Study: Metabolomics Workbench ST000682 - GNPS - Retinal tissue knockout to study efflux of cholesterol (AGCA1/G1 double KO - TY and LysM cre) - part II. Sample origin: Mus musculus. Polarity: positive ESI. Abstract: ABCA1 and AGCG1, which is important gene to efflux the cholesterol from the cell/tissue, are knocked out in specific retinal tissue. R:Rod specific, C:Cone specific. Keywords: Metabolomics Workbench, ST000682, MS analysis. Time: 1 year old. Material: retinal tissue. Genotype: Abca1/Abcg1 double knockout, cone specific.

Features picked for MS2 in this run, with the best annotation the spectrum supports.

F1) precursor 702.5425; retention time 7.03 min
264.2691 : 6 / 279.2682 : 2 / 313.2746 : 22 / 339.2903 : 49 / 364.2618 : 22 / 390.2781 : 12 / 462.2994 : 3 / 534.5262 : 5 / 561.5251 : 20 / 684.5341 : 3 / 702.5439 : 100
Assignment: Likely formula C39H76NO7P ([M+H]+, ion C39H77NO7P+). Class: Glycerophospholipids. (p = 0.99).
Annotated peaks: 702.5439 precursor | 684.5341 C39H75NO6P+ (H2O lost) | 561.5251 C37H69O3+ | 534.5262 C35H68NO2+ | 462.2994 C23H45NO6P+ | 390.2781 C20H41NO4P+ | 339.2903 C21H39O3+ | 313.2746 C19H37O3+ | 279.2682 C19H35O+ | 264.2691 C18H34N+

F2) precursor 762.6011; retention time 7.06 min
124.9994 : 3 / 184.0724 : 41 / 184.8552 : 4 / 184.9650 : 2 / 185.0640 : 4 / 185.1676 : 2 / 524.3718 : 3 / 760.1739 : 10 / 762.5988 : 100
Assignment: Level 3: PC 34:0 | C42H84NO8P | [M+H]+. Sum composition; the individual chains are not resolved.
Annotated peaks: 762.5988 precursor | 524.3718 C26H55NO7P+ | 184.0724 C5H15NO4P+ | 124.9994 C2H6O4P+

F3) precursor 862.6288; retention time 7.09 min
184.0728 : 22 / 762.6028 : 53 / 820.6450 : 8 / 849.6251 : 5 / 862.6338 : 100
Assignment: Likely formula C50H88NO8P ([M+H]+, ion C50H89NO8P+). Class: Glycerophospholipids. (p = 0.91).
Annotated peaks: 862.6338 precursor | 184.0728 C5H15NO4P+

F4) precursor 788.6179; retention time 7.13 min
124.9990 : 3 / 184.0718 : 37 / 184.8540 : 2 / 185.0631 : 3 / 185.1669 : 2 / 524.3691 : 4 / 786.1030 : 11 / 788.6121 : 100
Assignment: Lipid: PC 36:1 (C44H86NO8P, [M+H]+). Sum composition; the individual chains are not resolved.
Annotated peaks: 788.6121 precursor | 524.3691 C26H55NO7P+ | 124.9990 C2H6O4P+

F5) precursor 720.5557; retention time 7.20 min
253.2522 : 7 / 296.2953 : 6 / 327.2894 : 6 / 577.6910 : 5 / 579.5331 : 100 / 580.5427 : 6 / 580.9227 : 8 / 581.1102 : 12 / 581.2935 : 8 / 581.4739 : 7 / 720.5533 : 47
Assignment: [M+H]+ of PE 34:0, C39H78NO8P (rule-based lipid annotation). Sum composition; the individual chains are not resolved.
Annotated peaks: 720.5533 precursor | 579.5331 C37H71O4+ | 327.2894 C20H39O3+ | 296.2953 C19H38NO+ | 253.2522 C17H33O+

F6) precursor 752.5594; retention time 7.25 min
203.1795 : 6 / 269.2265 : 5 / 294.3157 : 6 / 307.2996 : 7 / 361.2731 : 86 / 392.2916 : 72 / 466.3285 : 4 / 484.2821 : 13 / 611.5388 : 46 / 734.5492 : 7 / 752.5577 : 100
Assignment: [M+H]+ of PE O-38:5, C43H78NO7P. (p = 0.99).
Annotated peaks: 752.5577 precursor | 734.5492 C43H77NO6P+ (H2O lost) | 611.5388 C41H71O3+ | 484.2821 C25H43NO6P+ | 466.3285 C23H49NO6P+ | 392.2916 C20H43NO4P+ | 361.2731 C23H37O3+ | 307.2996 C21H39O+ | 294.3157 C20H40N+ | 269.2265 C20H29+ | 203.1795 C15H23+

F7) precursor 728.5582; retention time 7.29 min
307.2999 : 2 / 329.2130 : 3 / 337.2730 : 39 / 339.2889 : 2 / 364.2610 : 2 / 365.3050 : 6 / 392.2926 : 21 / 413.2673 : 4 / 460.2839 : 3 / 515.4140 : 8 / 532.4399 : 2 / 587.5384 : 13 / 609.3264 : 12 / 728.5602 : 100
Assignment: Composition C41H79NO7P+; not identified further. Class: Glycerophospholipids. (p = 0.99).
Annotated peaks: 728.5602 precursor | 587.5384 C39H71O3+ | 460.2839 C23H43NO6P+ | 413.2673 C19H42O7P+ | 365.3050 C23H41O3+ | 364.2610 C18H39NO4P+ | 339.2889 C21H39O3+ | 337.2730 C21H37O3+ | 307.2999 C21H39O+

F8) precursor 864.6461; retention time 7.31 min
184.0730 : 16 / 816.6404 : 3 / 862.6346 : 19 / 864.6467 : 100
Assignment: phosphatidylcholine; PC 42:5; C50H90NO8P; [M+H]+. Only the total of carbons and double bonds is known.
Annotated peaks: 864.6467 precursor | 184.0730 C5H15NO4P+

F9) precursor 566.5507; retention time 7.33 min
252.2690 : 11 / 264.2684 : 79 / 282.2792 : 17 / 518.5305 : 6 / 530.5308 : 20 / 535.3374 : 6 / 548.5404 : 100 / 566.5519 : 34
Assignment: Lipid: Cer 18:1;O2/18:0 (C36H71NO3, [M+H]+). Double-bond positions are not determined.
Annotated peaks: 566.5519 precursor | 548.5404 C36H70NO2+ (H2O lost) | 530.5308 C36H68NO+ (2 H2O lost) | 518.5305 C35H68NO+ (CH4O2 lost) | 282.2792 C18H36NO+ | 264.2684 C18H34N+ | 252.2690 C17H34N+

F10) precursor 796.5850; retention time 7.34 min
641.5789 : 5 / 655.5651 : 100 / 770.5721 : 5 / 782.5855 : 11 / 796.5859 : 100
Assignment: Level 3: PE 40:4 | C45H82NO8P | [M+H]+.
Annotated peaks: 796.5859 precursor | 770.5721 C43H81NO8P+ (C2H2 lost) | 655.5651 C43H75O4+

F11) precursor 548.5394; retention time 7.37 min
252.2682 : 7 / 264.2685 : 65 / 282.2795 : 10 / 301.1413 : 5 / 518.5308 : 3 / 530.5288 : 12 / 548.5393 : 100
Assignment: Composition C36H70NO2+; not identified further. Class: Sphingolipids. (p = 1.00).
Annotated peaks: 548.5393 precursor | 530.5288 C36H68NO+ (H2O lost) | 518.5308 C35H68NO+ (CH2O lost) | 282.2795 C18H36NO+ | 264.2685 C18H34N+ | 252.2682 C17H34N+

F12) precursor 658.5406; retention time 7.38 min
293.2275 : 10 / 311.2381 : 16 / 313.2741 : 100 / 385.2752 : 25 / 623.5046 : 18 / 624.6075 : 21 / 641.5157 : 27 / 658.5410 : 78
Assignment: [M+NH4]+ of DG 16:0_22:6, C41H68O5 (rule-based lipid annotation). Chain lengths come from the fragments; sn-positions and double-bond positions are open.
Annotated peaks: 658.5410 precursor | 641.5157 C41H69O5+ (NH3 lost) | 623.5046 C41H67O4+ (H2O + NH3 lost) | 385.2752 C25H37O3+ | 313.2741 C19H37O3+ | 311.2381 C22H31O+ | 293.2275 C22H29+

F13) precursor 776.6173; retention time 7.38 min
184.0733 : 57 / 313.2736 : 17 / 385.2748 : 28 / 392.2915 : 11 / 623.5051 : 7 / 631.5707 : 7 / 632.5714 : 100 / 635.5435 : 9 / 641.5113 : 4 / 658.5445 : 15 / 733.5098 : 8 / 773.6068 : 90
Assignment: Lipid: PC 35:0 (C43H86NO8P, [M+H]+). Only the total of carbons and double bonds is known.
Annotated peaks: 658.5445 C42H75O3P+• | 641.5113 C34H74O8P+ | 632.5714 C37H79NO4P+ | 392.2915 C20H43NO4P+ | 385.2748 C25H37O3+ | 313.2736 C19H37O3+ | 184.0733 C5H15NO4P+

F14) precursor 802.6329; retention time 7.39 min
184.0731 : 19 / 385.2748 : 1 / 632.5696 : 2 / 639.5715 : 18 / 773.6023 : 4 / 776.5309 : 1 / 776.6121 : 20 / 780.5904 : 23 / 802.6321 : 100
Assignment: Level 3: PC 37:1 | C45H88NO8P | [M+H]+. Only the total of carbons and double bonds is known.
Annotated peaks: 802.6321 precursor | 776.6121 C43H87NO8P+ (C2H2 lost) | 773.6023 C44H86O8P+ (CH3N lost) | 639.5715 C43H75O3+ | 385.2748 C25H37O3+ | 184.0731 C5H15NO4P+

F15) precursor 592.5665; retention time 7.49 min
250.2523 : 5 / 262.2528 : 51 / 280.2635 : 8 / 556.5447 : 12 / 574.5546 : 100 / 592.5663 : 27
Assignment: Composition C38H74NO3+; not identified further. (p = 1.00).
Annotated peaks: 592.5663 precursor | 574.5546 C38H72NO2+ (H2O lost) | 556.5447 C38H70NO+ (2 H2O lost) | 280.2635 C18H34NO+ | 262.2528 C18H32N+ | 250.2523 C17H32N+

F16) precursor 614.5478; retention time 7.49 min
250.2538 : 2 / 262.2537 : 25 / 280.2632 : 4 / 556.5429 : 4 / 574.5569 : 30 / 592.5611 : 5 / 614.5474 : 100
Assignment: Likely formula C38H73NO3 ([M+Na]+, ion C38H73NNaO3+). (p = 0.95).
Annotated peaks: 614.5474 precursor | 574.5569 C38H72NO2+ (HNaO lost) | 280.2632 C18H34NO+ | 262.2537 C18H32N+ | 250.2538 C17H32N+

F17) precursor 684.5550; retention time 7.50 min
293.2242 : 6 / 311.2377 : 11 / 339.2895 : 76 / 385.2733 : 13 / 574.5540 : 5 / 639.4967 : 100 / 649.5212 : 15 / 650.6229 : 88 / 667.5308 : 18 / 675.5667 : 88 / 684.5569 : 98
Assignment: Lipid: DG 18:1_22:6 (C43H70O5, [M+NH4]+).
Annotated peaks: 684.5569 precursor | 667.5308 C43H71O5+ (NH3 lost) | 649.5212 C43H69O4+ (H2O + NH3 lost) | 639.4967 C41H67O5+ (C2H7N lost) | 385.2733 C25H37O3+ | 339.2895 C21H39O3+ | 311.2377 C22H31O+

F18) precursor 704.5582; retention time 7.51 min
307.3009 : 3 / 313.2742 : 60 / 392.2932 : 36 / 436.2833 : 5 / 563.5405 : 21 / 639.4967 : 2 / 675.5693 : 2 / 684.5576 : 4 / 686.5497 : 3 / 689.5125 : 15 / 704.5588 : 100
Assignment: Composition C39H79NO7P+; not identified further. Class: Glycerophospholipids. (p = 1.00).
Annotated peaks: 704.5588 precursor | 686.5497 C39H77NO6P+ (H2O lost) | 563.5405 C37H71O3+ | 436.2833 C21H43NO6P+ | 392.2932 C20H43NO4P+ | 313.2742 C19H37O3+ | 307.3009 C21H39O+
